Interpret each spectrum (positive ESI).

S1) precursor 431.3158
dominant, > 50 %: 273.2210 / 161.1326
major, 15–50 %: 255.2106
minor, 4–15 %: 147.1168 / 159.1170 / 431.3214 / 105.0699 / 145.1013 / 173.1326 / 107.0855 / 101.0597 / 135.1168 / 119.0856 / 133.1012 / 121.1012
Ion C27H43O4+, likely [M+H]+ of C27H42O4; structure open. Likely class: Steroids and steroid derivatives. Retention 573 s.
Annotated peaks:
273.2210 C19H29O+
255.2106 C19H27+
173.1326 C13H17+
161.1326 C12H17+
159.1170 C12H15+
147.1168 C11H15+
145.1013 C11H13+
135.1168 C10H15+
133.1012 C10H13+
121.1012 C9H13+
119.0856 C9H11+
107.0855 C8H11+
105.0699 C8H9+
101.0597 C5H9O2+

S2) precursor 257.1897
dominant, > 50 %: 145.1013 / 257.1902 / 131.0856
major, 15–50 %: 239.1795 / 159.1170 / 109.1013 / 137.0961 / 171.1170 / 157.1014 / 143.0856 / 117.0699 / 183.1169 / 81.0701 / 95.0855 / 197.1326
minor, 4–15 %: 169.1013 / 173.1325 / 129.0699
Ion formula C18H25O+; adduct and structure open. Retention 582 s.
Annotated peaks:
257.1902 precursor
239.1795 C18H23+ (H2O lost)
197.1326 C15H17+ (C3H8O lost)
183.1169 C14H15+ (C4H10O lost)
173.1325 C13H17+ (C5H8O lost)
171.1170 C13H15+ (C5H10O lost)
169.1013 C13H13+ (C5H12O lost)
159.1170 C12H15+ (C6H10O lost)
157.1014 C12H13+
145.1013 C11H13+
143.0856 C11H11+
137.0961 C9H13O+
131.0856 C10H11+
129.0699 C10H9+
117.0699 C9H9+
109.1013 C8H13+
95.0855 C7H11+
81.0701 C6H9+

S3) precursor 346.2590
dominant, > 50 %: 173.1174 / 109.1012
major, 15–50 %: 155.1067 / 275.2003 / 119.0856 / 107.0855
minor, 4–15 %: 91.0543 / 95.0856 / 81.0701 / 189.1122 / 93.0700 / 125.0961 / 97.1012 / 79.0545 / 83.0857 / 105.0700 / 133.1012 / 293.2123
Ion C18H36NO5+, likely [M+NH4]+ of C18H32O5; structure open. Likely class: Fatty Acyls. Retention 582 s.
Annotated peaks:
293.2123 C18H29O3+ (2 H2O + NH3 lost)
275.2003 C18H27O2+ (H9NO3 lost)
189.1122 C9H17O4+
173.1174 C9H17O3+
155.1067 C9H15O2+
133.1012 C10H13+
125.0961 C8H13O+
119.0856 C9H11+
109.1012 C8H13+
107.0855 C8H11+
105.0700 C8H9+
97.1012 C7H13+
95.0856 C7H11+
93.0700 C7H9+
91.0543 C7H7+
83.0857 C6H11+
81.0701 C6H9+
79.0545 C6H7+

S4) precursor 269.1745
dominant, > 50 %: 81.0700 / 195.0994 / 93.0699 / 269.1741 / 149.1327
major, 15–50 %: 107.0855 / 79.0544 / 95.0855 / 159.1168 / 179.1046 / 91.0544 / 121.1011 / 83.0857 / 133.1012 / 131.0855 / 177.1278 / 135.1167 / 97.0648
Ion formula C15H25O4+; adduct and structure open. Retention 591 s.
Annotated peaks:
269.1741 precursor
177.1278 C12H17O+ (C3H8O3 lost)
159.1168 C12H15+
149.1327 C11H17+
135.1167 C10H15+
133.1012 C10H13+
131.0855 C10H11+
121.1011 C9H13+
107.0855 C8H11+
97.0648 C6H9O+
95.0855 C7H11+
93.0699 C7H9+
91.0544 C7H7+
83.0857 C6H11+
81.0700 C6H9+
79.0544 C6H7+

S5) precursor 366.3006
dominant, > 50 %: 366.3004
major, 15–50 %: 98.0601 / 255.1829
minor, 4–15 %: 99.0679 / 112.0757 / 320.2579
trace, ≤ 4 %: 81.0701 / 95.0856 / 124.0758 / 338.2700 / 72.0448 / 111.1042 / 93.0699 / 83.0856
Ion formula probably C22H40NO3+. Retention 574 s.
Annotated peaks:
366.3004 precursor
338.2700 C20H36NO3+ (C2H4 lost)
320.2579 C20H34NO2+ (C2H6O lost)
124.0758 C7H10NO+
112.0757 C6H10NO+
98.0601 C5H8NO+
95.0856 C7H11+
93.0699 C7H9+
83.0856 C6H11+
81.0701 C6H9+
72.0448 C3H6NO+

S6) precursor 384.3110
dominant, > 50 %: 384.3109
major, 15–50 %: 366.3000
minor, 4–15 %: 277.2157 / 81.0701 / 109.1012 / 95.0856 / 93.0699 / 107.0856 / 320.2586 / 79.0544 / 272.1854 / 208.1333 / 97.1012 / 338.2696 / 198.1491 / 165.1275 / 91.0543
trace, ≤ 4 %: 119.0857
Ion formula probably C22H42NO4+. Retention 577 s.
Annotated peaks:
384.3109 precursor
366.3000 C22H40NO3+ (H2O lost)
338.2696 C20H36NO3+ (C2H6O lost)
320.2586 C20H34NO2+ (C2H8O2 lost)
272.1854 C14H26NO4+
208.1333 C12H18NO2+
198.1491 C11H20NO2+
165.1275 C11H17O+
119.0857 C9H11+
109.1012 C8H13+
107.0856 C8H11+
97.1012 C7H13+
95.0856 C7H11+
93.0699 C7H9+
91.0543 C7H7+
81.0701 C6H9+
79.0544 C6H7+

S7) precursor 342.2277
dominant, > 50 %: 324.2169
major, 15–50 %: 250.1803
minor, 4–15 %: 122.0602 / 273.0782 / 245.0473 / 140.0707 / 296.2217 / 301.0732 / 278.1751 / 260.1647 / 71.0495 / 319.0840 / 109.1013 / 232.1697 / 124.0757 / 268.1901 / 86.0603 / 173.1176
Ion formula C18H32NO5+; adduct and structure open. Retention 587 s.
Annotated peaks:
324.2169 C18H30NO4+ (H2O lost)
296.2217 C17H30NO3+ (CH2O2 lost)
278.1751 C16H24NO3+ (C2H8O2 lost)
268.1901 C15H26NO3+ (C3H6O2 lost)
260.1647 C16H22NO2+ (C2H10O3 lost)
250.1803 C15H24NO2+ (C3H8O3 lost)
232.1697 C15H22NO+
173.1176 C9H17O3+
140.0707 C7H10NO2+
124.0757 C7H10NO+
122.0602 C7H8NO+
109.1013 C8H13+
86.0603 C4H8NO+
71.0495 C4H7O+

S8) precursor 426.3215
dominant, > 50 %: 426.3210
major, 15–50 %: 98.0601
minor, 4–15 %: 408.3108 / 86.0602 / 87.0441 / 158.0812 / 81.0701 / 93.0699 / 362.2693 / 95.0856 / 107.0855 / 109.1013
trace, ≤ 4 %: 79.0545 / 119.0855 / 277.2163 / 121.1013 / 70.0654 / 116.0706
Ion formula C24H44NO5+; adduct and structure open. Retention 578 s.
Annotated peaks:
426.3210 precursor
408.3108 C24H42NO4+ (H2O lost)
362.2693 C22H36NO3+ (C2H8O2 lost)
277.2163 C18H29O2+
158.0812 C7H12NO3+
121.1013 C9H13+
119.0855 C9H11+
116.0706 C5H10NO2+
109.1013 C8H13+
107.0855 C8H11+
98.0601 C5H8NO+
95.0856 C7H11+
93.0699 C7H9+
87.0441 C4H7O2+
86.0602 C4H8NO+
81.0701 C6H9+
79.0545 C6H7+
70.0654 C4H8N+

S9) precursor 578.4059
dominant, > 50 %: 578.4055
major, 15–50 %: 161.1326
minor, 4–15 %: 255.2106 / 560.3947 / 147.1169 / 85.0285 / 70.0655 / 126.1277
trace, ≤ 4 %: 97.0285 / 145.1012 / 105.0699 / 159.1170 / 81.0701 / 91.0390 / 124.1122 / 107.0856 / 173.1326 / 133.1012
Ion formula C33H56NO7+; adduct and structure open. Likely class: Steroids and steroid derivatives. Retention 580 s.
Annotated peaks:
578.4055 precursor
560.3947 C33H54NO6+ (H2O lost)
255.2106 C19H27+
173.1326 C13H17+
161.1326 C12H17+
159.1170 C12H15+
147.1169 C11H15+
145.1012 C11H13+
133.1012 C10H13+
126.1277 C8H16N+
124.1122 C8H14N+
107.0856 C8H11+
105.0699 C8H9+
97.0285 C5H5O2+
91.0390 C3H7O3+
85.0285 C4H5O2+
81.0701 C6H9+
70.0655 C4H8N+

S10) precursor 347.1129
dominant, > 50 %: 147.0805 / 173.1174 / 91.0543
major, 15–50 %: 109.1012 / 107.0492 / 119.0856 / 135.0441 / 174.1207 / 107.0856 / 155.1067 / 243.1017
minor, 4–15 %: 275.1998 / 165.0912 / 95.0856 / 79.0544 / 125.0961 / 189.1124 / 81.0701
Ion formula probably C18H19O7+. Retention 585 s.
Annotated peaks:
243.1017 C15H15O3+
165.0912 C10H13O2+
147.0805 C10H11O+
135.0441 C8H7O2+
125.0961 C8H13O+
119.0856 C9H11+
109.1012 C8H13+
107.0856 C8H11+
107.0492 C7H7O+
95.0856 C7H11+
91.0543 C7H7+
81.0701 C6H9+
79.0544 C6H7+

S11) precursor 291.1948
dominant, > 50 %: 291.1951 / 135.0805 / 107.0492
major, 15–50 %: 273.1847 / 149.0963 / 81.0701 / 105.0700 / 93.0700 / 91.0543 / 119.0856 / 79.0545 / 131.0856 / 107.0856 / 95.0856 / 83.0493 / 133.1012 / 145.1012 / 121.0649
Ion formula C18H27O3+; adduct and structure open. Retention 585 s.
Annotated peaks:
291.1951 precursor
273.1847 C18H25O2+ (H2O lost)
149.0963 C10H13O+
145.1012 C11H13+
135.0805 C9H11O+
133.1012 C10H13+
131.0856 C10H11+
121.0649 C8H9O+
119.0856 C9H11+
107.0856 C8H11+
107.0492 C7H7O+
105.0700 C8H9+
95.0856 C7H11+
93.0700 C7H9+
91.0543 C7H7+
83.0493 C5H7O+
81.0701 C6H9+
79.0545 C6H7+

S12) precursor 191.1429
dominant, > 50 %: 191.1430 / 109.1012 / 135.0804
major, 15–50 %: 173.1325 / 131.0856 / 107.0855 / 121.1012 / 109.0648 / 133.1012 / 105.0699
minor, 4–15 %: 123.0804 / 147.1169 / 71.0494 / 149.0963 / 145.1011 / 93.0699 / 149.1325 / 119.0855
Ion formula C13H19O+; adduct and structure open. Retention 583 s.
Chance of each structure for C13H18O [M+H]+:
4-(2,6,6-trimethylcyclohex-2-en-1-ylidene)but-3-en-2-one, CC(=O)C=C=C1C(C)=CCCC1(C)C 0.23
4-(6,6-dimethyl-2-bicyclo[3.1.1]hept-2-enyl)but-3-en-2-one, CC(=O)C=CC1=CCC2CC1C2(C)C 0.08
not listed 0.69
Annotated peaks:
191.1430 precursor
173.1325 C13H17+ (H2O lost)
149.1325 C11H17+ (C2H2O lost)
149.0963 C10H13O+ (C3H6 lost)
147.1169 C11H15+ (C2H4O lost)
145.1011 C11H13+ (C2H6O lost)
135.0804 C9H11O+ (C4H8 lost)
133.1012 C10H13+ (C3H6O lost)
131.0856 C10H11+ (C3H8O lost)
123.0804 C8H11O+ (C5H8 lost)
121.1012 C9H13+ (C4H6O lost)
119.0855 C9H11+ (C4H8O lost)
109.1012 C8H13+ (C5H6O lost)
109.0648 C7H9O+ (C6H10 lost)
107.0855 C8H11+ (C5H8O lost)
105.0699 C8H9+ (C5H10O lost)
93.0699 C7H9+ (C6H10O lost)
71.0494 C4H7O+

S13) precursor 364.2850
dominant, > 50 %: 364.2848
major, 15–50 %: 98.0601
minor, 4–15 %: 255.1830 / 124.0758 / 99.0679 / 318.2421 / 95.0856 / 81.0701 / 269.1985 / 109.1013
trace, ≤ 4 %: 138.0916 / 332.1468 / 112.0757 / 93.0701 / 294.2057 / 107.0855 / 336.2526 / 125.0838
Ion formula C22H38NO3+; adduct and structure open. Retention 566 s.
Annotated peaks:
364.2848 precursor
336.2526 C20H34NO3+ (C2H4 lost)
318.2421 C20H32NO2+ (C2H6O lost)
294.2057 C17H28NO3+ (C5H10 lost)
138.0916 C8H12NO+
124.0758 C7H10NO+
112.0757 C6H10NO+
109.1013 C8H13+
107.0855 C8H11+
98.0601 C5H8NO+
95.0856 C7H11+
93.0701 C7H9+
81.0701 C6H9+

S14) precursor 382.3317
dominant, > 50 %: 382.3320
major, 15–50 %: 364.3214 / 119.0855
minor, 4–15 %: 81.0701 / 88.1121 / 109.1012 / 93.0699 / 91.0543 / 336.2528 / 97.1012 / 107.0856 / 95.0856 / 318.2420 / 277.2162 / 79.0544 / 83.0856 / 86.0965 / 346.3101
Ion C23H44NO3+, likely [M+H]+ of C23H43NO3; structure open. Retention 578 s.
Annotated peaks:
382.3320 precursor
364.3214 C23H42NO2+ (H2O lost)
346.3101 C23H40NO+ (2 H2O lost)
119.0855 C9H11+
109.1012 C8H13+
107.0856 C8H11+
97.1012 C7H13+
95.0856 C7H11+
93.0699 C7H9+
91.0543 C7H7+
88.1121 C5H14N+
86.0965 C5H12N+
83.0856 C6H11+
81.0701 C6H9+
79.0544 C6H7+

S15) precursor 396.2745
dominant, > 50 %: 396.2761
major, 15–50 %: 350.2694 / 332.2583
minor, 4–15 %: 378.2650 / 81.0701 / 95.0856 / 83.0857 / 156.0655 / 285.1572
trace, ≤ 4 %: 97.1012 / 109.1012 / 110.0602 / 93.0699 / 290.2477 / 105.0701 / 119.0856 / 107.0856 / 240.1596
Ion formula C22H38NO5+; adduct and structure open. Retention 590 s.
Annotated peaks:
396.2761 precursor
378.2650 C22H36NO4+ (H2O lost)
350.2694 C21H36NO3+ (CH2O2 lost)
332.2583 C21H34NO2+ (CH2O2 + H2O lost)
290.2477 C19H32NO+
285.1572 C14H23NO5+•
240.1596 C13H22NO3+
156.0655 C7H10NO3+
119.0856 C9H11+
110.0602 C6H8NO+
109.1012 C8H13+
107.0856 C8H11+
105.0701 C8H9+
97.1012 C7H13+
95.0856 C7H11+
93.0699 C7H9+
83.0857 C6H11+
81.0701 C6H9+

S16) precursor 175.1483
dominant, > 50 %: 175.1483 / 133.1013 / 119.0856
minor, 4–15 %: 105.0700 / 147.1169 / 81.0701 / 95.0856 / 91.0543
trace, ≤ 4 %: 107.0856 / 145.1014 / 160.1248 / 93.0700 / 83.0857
Ion formula C13H19+; adduct and structure open. Retention 570 s.
Chance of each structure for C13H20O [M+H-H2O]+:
2,5,5-trimethyl-1,3,6,7-tetrahydronaphthalen-2-ol, CC1(O)CC=C2C(=CCCC2(C)C)C1 0.12
CC1=CC2=CC(O)CC(C)(C)C2CC1 (in silico) 0.03
not listed 0.85
Annotated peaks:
175.1483 precursor
147.1169 C11H15+ (C2H4 lost)
145.1014 C11H13+ (C2H6 lost)
133.1013 C10H13+ (C3H6 lost)
119.0856 C9H11+ (C4H8 lost)
107.0856 C8H11+ (C5H8 lost)
105.0700 C8H9+ (C5H10 lost)
95.0856 C7H11+ (C6H8 lost)
93.0700 C7H9+ (C6H10 lost)
91.0543 C7H7+ (C6H12 lost)
83.0857 C6H11+ (C7H8 lost)
81.0701 C6H9+ (C7H10 lost)

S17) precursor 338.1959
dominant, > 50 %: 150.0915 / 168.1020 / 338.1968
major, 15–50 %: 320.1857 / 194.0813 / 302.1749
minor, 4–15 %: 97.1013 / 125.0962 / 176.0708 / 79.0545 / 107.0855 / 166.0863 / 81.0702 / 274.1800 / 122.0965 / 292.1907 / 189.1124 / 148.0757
Ion formula C18H28NO5+; adduct and structure open. Retention 587 s.
Annotated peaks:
338.1968 precursor
320.1857 C18H26NO4+ (H2O lost)
302.1749 C18H24NO3+ (2 H2O lost)
292.1907 C17H26NO3+ (CH2O2 lost)
274.1800 C17H24NO2+ (CH2O2 + H2O lost)
194.0813 C10H12NO3+
189.1124 C9H17O4+
176.0708 C10H10NO2+
168.1020 C9H14NO2+
166.0863 C9H12NO2+
150.0915 C9H12NO+
148.0757 C9H10NO+
125.0962 C8H13O+
122.0965 C8H12N+
107.0855 C8H11+
97.1013 C7H13+
81.0702 C6H9+
79.0545 C6H7+

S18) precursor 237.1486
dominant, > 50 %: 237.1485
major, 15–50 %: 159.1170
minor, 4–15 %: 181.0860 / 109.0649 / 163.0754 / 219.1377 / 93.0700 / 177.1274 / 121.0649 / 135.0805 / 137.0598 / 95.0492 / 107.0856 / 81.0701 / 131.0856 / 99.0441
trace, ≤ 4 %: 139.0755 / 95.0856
Level 3: related to the [M+H-H2O]+ ion of 5-(6-Methyl-6-hydroxyheptyl)furan-2(5H)-one, CC(C)(O)CCCCCC1C=CC(=O)O1, with +C2H2O (+42.0106 Da). That gives C14H21O3+. Treat the relationship as a lead only. Retention 593 s.
Annotated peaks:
237.1485 precursor
219.1377 C14H19O2+ (H2O lost)
181.0860 C10H13O3+ (C4H8 lost)
177.1274 C12H17O+ (C2H4O2 lost)
163.0754 C10H11O2+ (C4H10O lost)
159.1170 C12H15+ (C2H6O3 lost)
139.0755 C8H11O2+ (C6H10O lost)
137.0598 C8H9O2+
135.0805 C9H11O+
131.0856 C10H11+
121.0649 C8H9O+
109.0649 C7H9O+
107.0856 C8H11+
95.0856 C7H11+
95.0492 C6H7O+
93.0700 C7H9+
81.0701 C6H9+

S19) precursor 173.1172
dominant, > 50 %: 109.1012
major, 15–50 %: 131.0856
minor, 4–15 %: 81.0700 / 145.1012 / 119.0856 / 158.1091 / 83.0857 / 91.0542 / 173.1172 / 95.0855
Ion formula C9H17O3+; adduct and structure open. Retention 582 s.
Annotated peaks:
173.1172 precursor
119.0856 C9H11+ (3 H2O lost)
109.1012 C8H13+ (CH2O2 + H2O lost)
95.0855 C7H11+ (C2H6O3 lost)
91.0542 C7H7+ (C2H10O3 lost)
83.0857 C6H11+ (C3H6O3 lost)
81.0700 C6H9+ (C3H8O3 lost)

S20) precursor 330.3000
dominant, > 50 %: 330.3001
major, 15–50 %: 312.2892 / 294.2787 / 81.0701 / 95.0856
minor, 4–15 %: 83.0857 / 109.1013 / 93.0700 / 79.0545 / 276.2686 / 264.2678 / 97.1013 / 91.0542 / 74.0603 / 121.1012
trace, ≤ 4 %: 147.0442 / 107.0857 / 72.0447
Level 3: related to SPB 17:1;O2, with +C2H4O (+44.0262 Da). Ion C19H40NO3+, neutral C19H39NO3. The scaffold is a hypothesis. Retention 592 s.
Annotated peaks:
330.3001 precursor
312.2892 C19H38NO2+ (H2O lost)
294.2787 C19H36NO+ (2 H2O lost)
121.1012 C9H13+
109.1013 C8H13+
107.0857 C8H11+
97.1013 C7H13+
95.0856 C7H11+
93.0700 C7H9+
91.0542 C7H7+
83.0857 C6H11+
81.0701 C6H9+
79.0545 C6H7+
74.0603 C3H8NO+
72.0447 C3H6NO+

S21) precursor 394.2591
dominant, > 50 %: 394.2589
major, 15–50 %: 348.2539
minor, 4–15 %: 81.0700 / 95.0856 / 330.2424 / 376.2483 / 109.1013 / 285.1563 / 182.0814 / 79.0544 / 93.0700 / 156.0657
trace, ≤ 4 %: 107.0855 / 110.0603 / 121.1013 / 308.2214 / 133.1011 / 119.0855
Ion formula C22H36NO5+; adduct and structure open. Retention 575 s.
Annotated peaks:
394.2589 precursor
376.2483 C22H34NO4+ (H2O lost)
348.2539 C21H34NO3+ (CH2O2 lost)
330.2424 C21H32NO2+ (CH2O2 + H2O lost)
308.2214 C18H30NO3+ (C4H6O2 lost)
285.1563 C14H23NO5+•
182.0814 C9H12NO3+
156.0657 C7H10NO3+
133.1011 C10H13+
121.1013 C9H13+
119.0855 C9H11+
110.0603 C6H8NO+
109.1013 C8H13+
107.0855 C8H11+
95.0856 C7H11+
93.0700 C7H9+
81.0700 C6H9+
79.0544 C6H7+

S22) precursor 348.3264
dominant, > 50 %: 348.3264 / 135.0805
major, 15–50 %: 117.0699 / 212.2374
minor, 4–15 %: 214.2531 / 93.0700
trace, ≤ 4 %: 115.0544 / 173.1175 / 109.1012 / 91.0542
Ion formula C23H42NO+; adduct and structure open. Likely class: Benzene and substituted derivatives. Retention 593 s.
Chance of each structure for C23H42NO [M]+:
dodecyl-[[2-(1-hydroxyethyl)phenyl]methyl]-dimethylazanium, CCCCCCCCCCCC[N+](C)(C)Cc1ccccc1C(C)O 0.15
CCCCCCCCCCCC[N+](C)(C)C(C)C(O)c1ccccc1 0.05
not listed 0.80
Annotated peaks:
348.3264 precursor
214.2531 C14H32N+
212.2374 C14H30N+
135.0805 C9H11O+
117.0699 C9H9+
115.0544 C9H7+
109.1012 C8H13+
93.0700 C7H9+
91.0542 C7H7+

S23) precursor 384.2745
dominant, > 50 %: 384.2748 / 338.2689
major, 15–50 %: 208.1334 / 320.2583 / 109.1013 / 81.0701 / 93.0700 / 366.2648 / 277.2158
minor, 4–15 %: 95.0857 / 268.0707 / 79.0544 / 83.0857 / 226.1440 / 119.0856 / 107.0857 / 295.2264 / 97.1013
Ion formula C21H38NO5+; adduct and structure open. Retention 585 s.
Annotated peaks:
384.2748 precursor
366.2648 C21H36NO4+ (H2O lost)
338.2689 C20H36NO3+ (CH2O2 lost)
320.2583 C20H34NO2+ (CH2O2 + H2O lost)
295.2264 C18H31O3+ (C3H7NO2 lost)
277.2158 C18H29O2+
226.1440 C12H20NO3+
208.1334 C12H18NO2+
119.0856 C9H11+
109.1013 C8H13+
107.0857 C8H11+
97.1013 C7H13+
95.0857 C7H11+
93.0700 C7H9+
83.0857 C6H11+
81.0701 C6H9+
79.0544 C6H7+

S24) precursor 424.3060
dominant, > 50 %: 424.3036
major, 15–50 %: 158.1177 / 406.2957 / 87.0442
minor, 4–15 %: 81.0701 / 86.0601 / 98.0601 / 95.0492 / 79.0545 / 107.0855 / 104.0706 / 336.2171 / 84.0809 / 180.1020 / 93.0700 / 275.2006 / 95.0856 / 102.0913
Ion formula C24H42NO5+; adduct and structure open. Retention 570 s.
Annotated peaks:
424.3036 precursor
406.2957 C24H40NO4+ (H2O lost)
336.2171 C19H30NO4+ (C5H12O lost)
275.2006 C18H27O2+
180.1020 C10H14NO2+
158.1177 C8H16NO2+
107.0855 C8H11+
104.0706 C4H10NO2+
102.0913 C5H12NO+
98.0601 C5H8NO+
95.0856 C7H11+
95.0492 C6H7O+
93.0700 C7H9+
87.0442 C4H7O2+
86.0601 C4H8NO+
84.0809 C5H10N+
81.0701 C6H9+
79.0545 C6H7+

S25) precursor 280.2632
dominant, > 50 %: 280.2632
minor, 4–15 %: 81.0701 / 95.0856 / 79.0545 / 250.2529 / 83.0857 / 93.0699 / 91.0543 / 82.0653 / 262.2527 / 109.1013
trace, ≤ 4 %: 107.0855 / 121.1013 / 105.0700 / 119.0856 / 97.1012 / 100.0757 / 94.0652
Ion formula C18H34NO+; adduct and structure open. Retention 591 s.
Annotated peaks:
280.2632 precursor
262.2527 C18H32N+ (H2O lost)
250.2529 C17H32N+ (CH2O lost)
121.1013 C9H13+
119.0856 C9H11+
109.1013 C8H13+
107.0855 C8H11+
105.0700 C8H9+
100.0757 C5H10NO+
97.1012 C7H13+
95.0856 C7H11+
94.0652 C6H8N+
93.0699 C7H9+
91.0543 C7H7+
83.0857 C6H11+
82.0653 C5H8N+
81.0701 C6H9+
79.0545 C6H7+

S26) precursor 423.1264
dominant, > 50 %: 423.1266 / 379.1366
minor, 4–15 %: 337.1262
Ion C18H24NaO10+, likely [M+Na]+ of C18H24O10; structure open. Retention 593 s.
Annotated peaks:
423.1266 precursor
379.1366 C17H24NaO8+ (CO2 lost)
337.1262 C15H22NaO7+ (C3H2O3 lost)

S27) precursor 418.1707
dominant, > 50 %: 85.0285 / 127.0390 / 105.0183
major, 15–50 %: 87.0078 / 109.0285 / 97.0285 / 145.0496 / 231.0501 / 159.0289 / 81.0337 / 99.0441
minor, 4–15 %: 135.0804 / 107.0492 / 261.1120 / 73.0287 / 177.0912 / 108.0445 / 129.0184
Level 3: related to the [M+NH4]+ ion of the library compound, Cc1cc(OC2OC(COC(=O)CC(=O)O)C(O)C(O)C2O)c(C(C)C)cc1O, with -CH2 (-14.0157 Da). Ion C18H28NO10+, neutral C18H24O10. Likely change: one CH2 fewer (demethylated form or lower homolog). The formula is firmer than the structure. Retention 583 s.
Annotated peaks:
231.0501 C9H11O7+
177.0912 C11H13O2+
159.0289 C6H7O5+
145.0496 C6H9O4+
135.0804 C9H11O+
129.0184 C5H5O4+
127.0390 C6H7O3+
109.0285 C6H5O2+
108.0445 C6H6NO+
105.0183 C3H5O4+
99.0441 C5H7O2+
97.0285 C5H5O2+
87.0078 C3H3O3+
85.0285 C4H5O2+
81.0337 C5H5O+
73.0287 C3H5O2+

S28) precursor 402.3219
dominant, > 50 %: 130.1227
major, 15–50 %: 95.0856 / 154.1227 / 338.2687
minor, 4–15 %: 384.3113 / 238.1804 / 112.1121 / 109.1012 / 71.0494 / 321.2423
Ion C22H44NO5+, likely [M+H]+ of C22H43NO5; structure open. Retention 573 s.
Annotated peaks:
384.3113 C22H42NO4+ (H2O lost)
338.2687 C20H36NO3+ (C2H8O2 lost)
321.2423 C20H33O3+ (C2H11NO2 lost)
154.1227 C9H16NO+
130.1227 C7H16NO+
112.1121 C7H14N+
109.1012 C8H13+
95.0856 C7H11+
71.0494 C4H7O+

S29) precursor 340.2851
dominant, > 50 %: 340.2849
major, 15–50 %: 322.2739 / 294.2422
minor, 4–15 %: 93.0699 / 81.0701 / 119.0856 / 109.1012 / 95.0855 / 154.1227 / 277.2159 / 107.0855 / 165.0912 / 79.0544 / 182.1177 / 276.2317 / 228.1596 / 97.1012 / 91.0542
Ion formula C20H38NO3+; adduct and structure open. Retention 572 s.
Annotated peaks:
340.2849 precursor
322.2739 C20H36NO2+ (H2O lost)
294.2422 C18H32NO2+ (C2H6O lost)
277.2159 C18H29O2+ (C2H9NO lost)
276.2317 C18H30NO+ (C2H8O2 lost)
228.1596 C12H22NO3+
182.1177 C10H16NO2+
165.0912 C10H13O2+
154.1227 C9H16NO+
119.0856 C9H11+
109.1012 C8H13+
107.0855 C8H11+
97.1012 C7H13+
95.0855 C7H11+
93.0699 C7H9+
91.0542 C7H7+
81.0701 C6H9+
79.0544 C6H7+

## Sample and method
Organism: Solanum lycopersicum
Mass spectrometer: Q Exactive
Method: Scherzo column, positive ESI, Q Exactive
Material: Seedling
Time: 1 days post planting
Extract: methanol-water (1:1)
Project: Tomato Endophyte Positive Mode
